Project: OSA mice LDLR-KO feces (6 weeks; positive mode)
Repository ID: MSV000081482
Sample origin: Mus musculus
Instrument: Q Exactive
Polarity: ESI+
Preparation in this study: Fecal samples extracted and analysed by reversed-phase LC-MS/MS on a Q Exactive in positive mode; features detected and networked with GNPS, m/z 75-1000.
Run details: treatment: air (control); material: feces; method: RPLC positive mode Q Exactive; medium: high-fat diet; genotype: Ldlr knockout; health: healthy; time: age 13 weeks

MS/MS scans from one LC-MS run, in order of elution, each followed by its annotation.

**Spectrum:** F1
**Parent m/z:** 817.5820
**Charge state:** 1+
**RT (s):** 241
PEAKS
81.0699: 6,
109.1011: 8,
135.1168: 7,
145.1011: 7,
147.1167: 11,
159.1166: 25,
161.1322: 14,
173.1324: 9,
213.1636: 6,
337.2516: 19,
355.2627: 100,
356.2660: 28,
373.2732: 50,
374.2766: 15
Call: Composition C48H81O10+; not identified further. Likely class: Steroids and steroid derivatives.
Candidates for C24H40O5 [2M+H]+, with the chance of each: Muricholic acid, CC(CCC(=O)O)C1CCC2C3C(O)C(O)C4CC(O)CCC4(C)C3CCC12C (30%); something else (70%)

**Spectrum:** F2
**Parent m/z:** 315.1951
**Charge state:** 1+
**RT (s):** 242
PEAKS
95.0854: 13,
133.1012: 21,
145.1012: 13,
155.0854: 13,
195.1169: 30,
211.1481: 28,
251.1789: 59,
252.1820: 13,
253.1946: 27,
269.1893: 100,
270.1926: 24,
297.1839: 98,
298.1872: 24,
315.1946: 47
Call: Fragment formulas: 297.1839 C20H25O2+, 269.1893 C19H25O+. Composition C20H27O3+; not identified further. Likely class: Prenol lipids.

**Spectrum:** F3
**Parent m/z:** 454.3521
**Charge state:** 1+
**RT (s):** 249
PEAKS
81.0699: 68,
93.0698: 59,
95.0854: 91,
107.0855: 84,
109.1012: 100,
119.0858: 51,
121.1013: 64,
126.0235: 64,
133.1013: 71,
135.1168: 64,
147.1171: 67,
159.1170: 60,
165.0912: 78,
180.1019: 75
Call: Fragments: 109.1012 C8H13+, 95.0854 C7H11+. Best ion formula, uncertain: C26H48NO5+.

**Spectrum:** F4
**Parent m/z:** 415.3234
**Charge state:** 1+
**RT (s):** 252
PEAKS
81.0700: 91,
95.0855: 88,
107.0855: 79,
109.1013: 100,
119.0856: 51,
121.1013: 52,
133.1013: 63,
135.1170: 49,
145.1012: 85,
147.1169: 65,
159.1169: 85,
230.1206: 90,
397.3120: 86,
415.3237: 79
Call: Fragment formulas: 397.3120 C27H41O2+, 109.1013 C8H13+, 95.0855 C7H11+, 81.0700 C6H9+. Composition C27H43O3+; not identified further.

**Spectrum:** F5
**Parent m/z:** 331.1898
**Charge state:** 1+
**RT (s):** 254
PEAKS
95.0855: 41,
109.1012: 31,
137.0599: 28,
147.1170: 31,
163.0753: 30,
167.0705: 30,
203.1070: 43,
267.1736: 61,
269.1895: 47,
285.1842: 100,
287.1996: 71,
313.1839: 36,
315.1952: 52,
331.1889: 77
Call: Fragments: 287.1996 C19H27O2+, 285.1842 C19H25O2+, 267.1736 C19H23O+. Composition C20H27O4+; not identified further.

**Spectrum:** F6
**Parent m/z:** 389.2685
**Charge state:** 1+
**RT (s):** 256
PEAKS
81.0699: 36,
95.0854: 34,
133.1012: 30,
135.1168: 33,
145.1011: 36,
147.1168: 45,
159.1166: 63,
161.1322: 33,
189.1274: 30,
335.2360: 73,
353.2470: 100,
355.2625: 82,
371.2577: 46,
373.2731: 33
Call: Fragments: 353.2470 C24H33O2+, 335.2360 C24H31O+, 159.1166 C12H15+. Composition C24H37O4+; not identified further. Likely class: Steroids and steroid derivatives.

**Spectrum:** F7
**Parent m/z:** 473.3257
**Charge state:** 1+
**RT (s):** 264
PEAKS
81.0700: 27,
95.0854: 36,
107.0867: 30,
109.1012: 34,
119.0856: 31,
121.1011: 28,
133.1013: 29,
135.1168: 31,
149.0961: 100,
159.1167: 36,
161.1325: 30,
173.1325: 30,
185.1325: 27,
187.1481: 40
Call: Peaks explained: 187.1481 C14H19+, 149.0961 C10H13O+, 95.0854 C7H11+. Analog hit: Asiatic Acid | CC1CCC2(C(=O)O)CCC3(C)C(=CCC4C5(C)CC(O)C(O)C(C)(CO)C5CCC43C)C2C1C | [M+H-H2O]+ | delta +1.9793 | +O -CH2. (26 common, 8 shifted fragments) That gives C29H45O5+. The scaffold is a hypothesis.

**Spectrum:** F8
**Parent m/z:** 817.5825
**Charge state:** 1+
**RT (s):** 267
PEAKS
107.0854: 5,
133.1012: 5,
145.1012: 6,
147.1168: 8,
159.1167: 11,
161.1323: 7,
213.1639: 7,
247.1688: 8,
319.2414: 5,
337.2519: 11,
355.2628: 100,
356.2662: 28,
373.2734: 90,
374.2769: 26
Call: Fragment formulas: 373.2734 C24H37O3+, 355.2628 C24H35O2+, 337.2519 C24H33O+, 247.1688 C16H23O2+, 159.1167 C12H15+, 147.1168 C11H15+. Composition C48H81O10+; not identified further. Likely class: Steroids and steroid derivatives.
Candidates for C24H40O5 [2M+H]+, with the chance of each: cholic acid, CC(CCC(=O)O)C1CCC2C3C(O)CC4CC(O)CCC4(C)C3CC(O)C12C (30%); something else (70%)

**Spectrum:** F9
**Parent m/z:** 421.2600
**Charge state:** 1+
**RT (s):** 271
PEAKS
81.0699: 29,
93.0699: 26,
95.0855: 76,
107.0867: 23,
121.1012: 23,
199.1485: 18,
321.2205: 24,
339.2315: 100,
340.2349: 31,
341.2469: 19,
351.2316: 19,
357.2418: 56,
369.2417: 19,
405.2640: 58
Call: Assigned ions: 357.2418 C23H33O3+, 339.2315 C23H31O2+, 95.0855 C7H11+. Composition C24H37O6+; not identified further. Likely class: Steroids and steroid derivatives.

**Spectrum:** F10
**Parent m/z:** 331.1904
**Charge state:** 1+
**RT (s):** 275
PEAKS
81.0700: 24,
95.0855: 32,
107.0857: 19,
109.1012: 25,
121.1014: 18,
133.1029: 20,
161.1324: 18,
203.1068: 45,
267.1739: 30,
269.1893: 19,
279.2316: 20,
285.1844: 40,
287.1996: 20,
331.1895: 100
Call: Assigned ions: 285.1844 C19H25O2+, 267.1739 C19H23O+, 203.1068 C13H15O2+, 109.1012 C8H13+, 95.0855 C7H11+, 81.0700 C6H9+. Composition C20H27O4+; not identified further.
Candidates for C20H26O4 [M+H]+, with the chance of each: C=C1CCC2C(C)(C(=O)O)CCCC2(C)C1C=C1OC(=O)C=C1C (8%); CC1C2=CC(=O)OC2=CC2C1CCC1C(C)(C(=O)O)CCCC21C (5%); something else (87%)

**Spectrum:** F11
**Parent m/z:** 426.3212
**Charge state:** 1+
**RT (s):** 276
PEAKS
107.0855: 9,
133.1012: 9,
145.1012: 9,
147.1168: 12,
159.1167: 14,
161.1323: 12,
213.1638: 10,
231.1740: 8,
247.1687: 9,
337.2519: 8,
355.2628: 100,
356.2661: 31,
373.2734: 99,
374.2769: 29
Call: Assigned ions: 373.2734 C24H37O3+, 355.2628 C24H35O2+. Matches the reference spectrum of cholic acid. Formula C24H40O5, ion [M+NH4]+, structure CC(CCC(=O)O)C1CCC2C3C(O)CC4CC(O)CCC4(C)C3CC(O)C12C. (Lipids and lipid-like molecules > Steroids and steroid derivatives)

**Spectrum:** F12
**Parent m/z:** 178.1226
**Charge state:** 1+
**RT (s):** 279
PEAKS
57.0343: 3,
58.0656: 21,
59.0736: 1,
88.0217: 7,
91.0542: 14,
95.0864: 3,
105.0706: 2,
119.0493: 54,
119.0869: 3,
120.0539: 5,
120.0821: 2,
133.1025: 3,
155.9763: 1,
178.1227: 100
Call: Composition C11H16NO+; not identified further.
Candidates for C11H16NO [M]+, with the chance of each: (3-formylphenyl)methyl-trimethylazanium, C[N+](C)(C)Cc1cccc(C=O)c1 (23%); (2-formylphenyl)methyl-trimethylazanium, C[N+](C)(C)Cc1ccccc1C=O (23%); trimethyl(phenacyl)azanium, C[N+](C)(C)CC(=O)c1ccccc1 (16%); (4-formylphenyl)methyl-trimethylazanium, C[N+](C)(C)Cc1ccc(C=O)cc1 (4%); something else (34%)

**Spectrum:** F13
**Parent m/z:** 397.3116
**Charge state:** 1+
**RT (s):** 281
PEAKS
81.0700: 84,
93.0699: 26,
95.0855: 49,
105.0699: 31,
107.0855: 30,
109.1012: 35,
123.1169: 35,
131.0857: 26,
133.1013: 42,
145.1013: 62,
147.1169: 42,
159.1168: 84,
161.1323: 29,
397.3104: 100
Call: Fragments: 159.1168 C12H15+, 81.0700 C6H9+. Composition C27H41O2+; not identified further. Likely class: Steroids and steroid derivatives.

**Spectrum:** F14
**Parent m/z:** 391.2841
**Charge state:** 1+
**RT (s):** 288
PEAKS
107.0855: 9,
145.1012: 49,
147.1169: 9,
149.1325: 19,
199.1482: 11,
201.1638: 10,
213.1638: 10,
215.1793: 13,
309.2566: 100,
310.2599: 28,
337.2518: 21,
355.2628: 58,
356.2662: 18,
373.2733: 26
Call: Fragments: 373.2733 C24H37O3+, 355.2628 C24H35O2+, 309.2566 C23H33+, 145.1012 C11H13+. [M+H]+, C24H38O4, CC(CCC(=O)O)C1CCC2C3CCC4CC(O)CCC4(C)C3CC(=O)C12C, 12-Ketolithocholic acid [level 2]. Belongs to Steroids and steroid derivatives.

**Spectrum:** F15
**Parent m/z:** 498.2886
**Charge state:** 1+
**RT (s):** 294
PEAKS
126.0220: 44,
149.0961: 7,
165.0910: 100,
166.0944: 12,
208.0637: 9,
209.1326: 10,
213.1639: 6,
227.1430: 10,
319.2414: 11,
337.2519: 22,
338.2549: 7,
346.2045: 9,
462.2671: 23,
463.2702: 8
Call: Composition C26H44NO6S+; not identified further. Likely class: Prenol lipids.

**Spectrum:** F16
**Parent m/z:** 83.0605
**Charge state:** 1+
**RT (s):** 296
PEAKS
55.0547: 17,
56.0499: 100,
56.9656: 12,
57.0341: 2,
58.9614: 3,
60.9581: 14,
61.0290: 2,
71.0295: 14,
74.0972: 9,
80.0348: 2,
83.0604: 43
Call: Ion C4H7N2+, likely [M+H]+ of C4H6N2; structure open.
Candidates for C4H6N2 [M+H]+, with the chance of each: Fomepizole, Cc1cn[nH]c1 (34%); 4-methylimidazole, Cc1cnc[nH]1 (6%); something else (60%)

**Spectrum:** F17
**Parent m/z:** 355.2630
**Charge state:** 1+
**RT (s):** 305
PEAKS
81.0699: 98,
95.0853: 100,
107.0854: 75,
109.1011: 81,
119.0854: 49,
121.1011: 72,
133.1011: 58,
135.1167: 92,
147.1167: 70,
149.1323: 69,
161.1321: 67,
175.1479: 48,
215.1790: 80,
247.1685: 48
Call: Assigned ions: 95.0853 C7H11+, 81.0699 C6H9+. Composition C24H35O2+; not identified further. Likely class: Steroids and steroid derivatives.

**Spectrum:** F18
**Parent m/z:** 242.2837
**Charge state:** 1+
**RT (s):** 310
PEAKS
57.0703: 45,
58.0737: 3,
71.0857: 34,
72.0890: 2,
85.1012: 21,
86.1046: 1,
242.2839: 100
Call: Fragment formulas: 85.1012 C6H13+, 71.0857 C5H11+, 57.0703 C4H9+. Composition C16H36N+; not identified further. Likely class: Organonitrogen compounds.

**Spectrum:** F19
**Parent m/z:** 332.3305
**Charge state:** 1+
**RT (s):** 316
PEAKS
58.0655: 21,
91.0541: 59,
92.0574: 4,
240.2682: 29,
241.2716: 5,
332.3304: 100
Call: Peaks explained: 240.2682 C16H34N+, 91.0541 C7H7+, 58.0655 C3H8N+. Benzyl-dimethyl-tetradecylammonium, CCCCCCCCCCCCCC[N+](C)(C)Cc1ccccc1 or a close isomer (C23H42N, [M]+). Likely class: Benzene and substituted derivatives.
Candidates for C23H42N [M]+, with the chance of each: Benzyl-dimethyl-tetradecylammonium, CCCCCCCCCCCCCC[N+](C)(C)Cc1ccccc1 (97%); something else (3%)

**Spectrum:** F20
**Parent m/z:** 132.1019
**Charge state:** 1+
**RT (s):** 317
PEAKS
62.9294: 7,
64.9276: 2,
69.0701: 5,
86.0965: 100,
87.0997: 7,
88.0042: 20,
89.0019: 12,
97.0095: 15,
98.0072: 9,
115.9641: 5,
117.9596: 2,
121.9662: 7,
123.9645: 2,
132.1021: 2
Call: Main product ions: 86.0965 C5H12N+, 69.0701 C5H9+. Ion C6H14NO2+, likely [M+H]+ of C6H13NO2; structure open. Likely class: Carboxylic acids and derivatives.
Candidates for C6H13NO2 [M+H]+, with the chance of each: Leucine, CC(C)CC(N)C(=O)O (13%); Isoleucine, CCC(C)C(N)C(=O)O (6%); Norleucine, CCCCC(N)C(=O)O (4%); something else (77%)

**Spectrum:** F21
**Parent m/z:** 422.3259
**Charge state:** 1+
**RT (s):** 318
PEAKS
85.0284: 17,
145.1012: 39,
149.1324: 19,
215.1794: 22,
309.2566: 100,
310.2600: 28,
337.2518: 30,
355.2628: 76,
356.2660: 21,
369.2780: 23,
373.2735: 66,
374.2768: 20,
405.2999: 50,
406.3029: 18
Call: Main product ions: 373.2735 C24H37O3+, 355.2628 C24H35O2+, 309.2566 C23H33+. methyl (3alpha)-3-hydroxy-12-oxocholan-24-oate, COC(=O)CCC(C)C1CCC2C3CCC4CC(O)CCC4(C)C3CC(=O)C12C or a close isomer (C25H40O4, [M+NH4]+). Likely class: Steroids and steroid derivatives.
Candidates for C25H40O4 [M+NH4]+, with the chance of each: methyl (3alpha)-3-hydroxy-12-oxocholan-24-oate, COC(=O)CCC(C)C1CCC2C3CCC4CC(O)CCC4(C)C3CC(=O)C12C (36%); COC1CCC2(C)C(CCC3C2CC(=O)C2(C)C(C(C)CCC(=O)O)CCC32)C1 (9%); COC(=O)CCC(C)C1CCC2C3CCC4CCCCC4(C)C3C(O)C(=O)C12C (3%); something else (52%)

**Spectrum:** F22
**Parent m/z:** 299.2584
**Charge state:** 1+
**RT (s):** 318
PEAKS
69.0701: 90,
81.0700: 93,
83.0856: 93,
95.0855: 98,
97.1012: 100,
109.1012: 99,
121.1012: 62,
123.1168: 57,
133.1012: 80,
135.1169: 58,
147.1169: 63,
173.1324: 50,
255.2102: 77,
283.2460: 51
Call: Composition C18H35O3+; not identified further.
Candidates for C18H34O3 [M+H]+, with the chance of each: FA 18:1+1O, CCCCCCCCC1OC1CCCCCCCC(=O)O (20%); something else (80%)

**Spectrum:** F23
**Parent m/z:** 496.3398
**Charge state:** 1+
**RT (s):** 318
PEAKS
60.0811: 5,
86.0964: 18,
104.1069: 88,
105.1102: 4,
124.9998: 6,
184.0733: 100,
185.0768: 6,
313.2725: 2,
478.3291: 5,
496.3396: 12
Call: Peaks explained: 184.0733 C5H15NO4P+, 124.9998 C2H6O4P+, 104.1069 C5H14NO+, 86.0964 C5H12N+. Level 3: LPC 16:0 | C24H50NO7P | [M+H]+.

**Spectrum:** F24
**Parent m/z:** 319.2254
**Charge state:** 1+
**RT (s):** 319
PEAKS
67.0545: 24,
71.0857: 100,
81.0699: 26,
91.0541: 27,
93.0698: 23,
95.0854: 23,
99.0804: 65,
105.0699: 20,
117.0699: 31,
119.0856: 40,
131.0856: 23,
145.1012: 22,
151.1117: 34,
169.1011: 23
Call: Composition C20H31O3+; not identified further.

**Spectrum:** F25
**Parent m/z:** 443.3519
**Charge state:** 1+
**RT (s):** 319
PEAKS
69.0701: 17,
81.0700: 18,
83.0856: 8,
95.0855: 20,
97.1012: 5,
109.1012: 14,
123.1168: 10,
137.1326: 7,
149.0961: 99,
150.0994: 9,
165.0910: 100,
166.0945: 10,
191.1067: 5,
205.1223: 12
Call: Fragment formulas: 165.0910 C10H13O2+, 149.0961 C10H13O+, 95.0855 C7H11+. Composition C29H47O3+; not identified further. Likely class: Prenol lipids.

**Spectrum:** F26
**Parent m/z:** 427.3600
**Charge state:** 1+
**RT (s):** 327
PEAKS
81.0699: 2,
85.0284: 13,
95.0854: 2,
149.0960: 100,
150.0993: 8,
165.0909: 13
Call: Fragments: 165.0909 C10H13O2+, 149.0960 C10H13O+, 85.0284 C4H5O2+. Composition C29H47O2+; not identified further. Likely class: Prenol lipids.
Candidates for C29H46O2 [M+H]+, with the chance of each: CC(C)=CCCC(C)=CCCC(C)CCCC1(C)CCc2c(C)c(O)c(C)c(C)c2O1 (40%); CC(C)=CCCC(C)=CCCC(C)=CCCC(C)CCc1c(C)c(O)c(C)c(C)c1O (14%); something else (46%)

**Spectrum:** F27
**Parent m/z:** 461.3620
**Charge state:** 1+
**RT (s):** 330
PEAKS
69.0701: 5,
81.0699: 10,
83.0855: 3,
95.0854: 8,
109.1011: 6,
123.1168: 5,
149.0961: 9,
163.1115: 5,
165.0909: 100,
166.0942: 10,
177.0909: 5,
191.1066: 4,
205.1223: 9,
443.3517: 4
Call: Peaks explained: 205.1223 C13H17O2+, 165.0909 C10H13O2+, 149.0961 C10H13O+, 109.1011 C8H13+, 95.0854 C7H11+, 81.0699 C6H9+. Composition C29H49O4+; not identified further. Likely class: Prenol lipids.

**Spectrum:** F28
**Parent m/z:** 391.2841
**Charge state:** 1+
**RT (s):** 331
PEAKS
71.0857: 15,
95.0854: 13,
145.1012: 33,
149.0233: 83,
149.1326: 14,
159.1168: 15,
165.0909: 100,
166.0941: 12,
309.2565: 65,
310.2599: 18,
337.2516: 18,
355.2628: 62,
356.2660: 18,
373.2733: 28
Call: Assigned ions: 309.2565 C23H33+, 165.0909 C10H13O2+, 149.0233 C8H5O3+. Best ion formula, uncertain: C24H39O4+.
Candidates for C24H38O4 [M+H]+, with the chance of each: 9'-Carboxy-alpha-chromanol, Cc1c(C)c2c(c(C)c1O)CCC(C)(CCCC(C)CCCC(C)C(=O)O)O2 (11%); Apocholic acid, CC(CCC(=O)O)C1CCC2=C3CCC4CC(O)CCC4(C)C3CC(O)C21C (7%); something else (82%)

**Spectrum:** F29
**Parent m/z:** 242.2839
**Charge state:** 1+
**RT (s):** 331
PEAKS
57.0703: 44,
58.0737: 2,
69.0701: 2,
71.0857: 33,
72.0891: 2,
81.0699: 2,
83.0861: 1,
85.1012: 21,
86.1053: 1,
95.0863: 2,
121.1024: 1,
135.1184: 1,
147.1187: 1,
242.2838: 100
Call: Main product ions: 85.1012 C6H13+, 71.0857 C5H11+, 57.0703 C4H9+. Composition C16H36N+; not identified further. Likely class: Organonitrogen compounds.

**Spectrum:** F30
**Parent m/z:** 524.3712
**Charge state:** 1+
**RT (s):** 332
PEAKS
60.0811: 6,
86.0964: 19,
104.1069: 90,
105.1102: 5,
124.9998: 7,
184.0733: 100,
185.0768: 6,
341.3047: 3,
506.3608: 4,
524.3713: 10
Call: Fragment formulas: 184.0733 C5H15NO4P+, 104.1069 C5H14NO+. [M+H]+ of LPC 18:0, C26H54NO7P (rule-based lipid annotation).

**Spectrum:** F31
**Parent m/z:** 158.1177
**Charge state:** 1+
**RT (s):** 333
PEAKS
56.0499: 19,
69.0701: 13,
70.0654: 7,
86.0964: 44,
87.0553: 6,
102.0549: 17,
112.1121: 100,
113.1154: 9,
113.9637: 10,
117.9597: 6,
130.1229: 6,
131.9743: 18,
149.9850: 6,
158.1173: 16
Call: Assigned ions: 112.1121 C7H14N+, 86.0964 C5H12N+, 56.0499 C3H6N+. Composition C8H16NO2+; not identified further.

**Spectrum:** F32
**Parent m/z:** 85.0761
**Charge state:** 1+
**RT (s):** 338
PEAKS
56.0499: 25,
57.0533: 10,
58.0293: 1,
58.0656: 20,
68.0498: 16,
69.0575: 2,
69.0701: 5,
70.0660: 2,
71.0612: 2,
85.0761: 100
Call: Main product ions: 71.0612 C3H7N2+, 68.0498 C4H6N+, 58.0656 C3H8N+, 56.0499 C3H6N+. Composition C4H9N2+; not identified further.

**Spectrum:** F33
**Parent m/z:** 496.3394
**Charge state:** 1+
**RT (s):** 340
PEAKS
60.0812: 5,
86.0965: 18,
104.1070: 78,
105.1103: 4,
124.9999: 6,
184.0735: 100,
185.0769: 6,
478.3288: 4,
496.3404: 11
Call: Assigned ions: 184.0735 C5H15NO4P+, 104.1070 C5H14NO+. Fragments are those of a lysophosphatidylcholine. Mass fits LPC 16:0, C24H50NO7P, as [M+H]+.
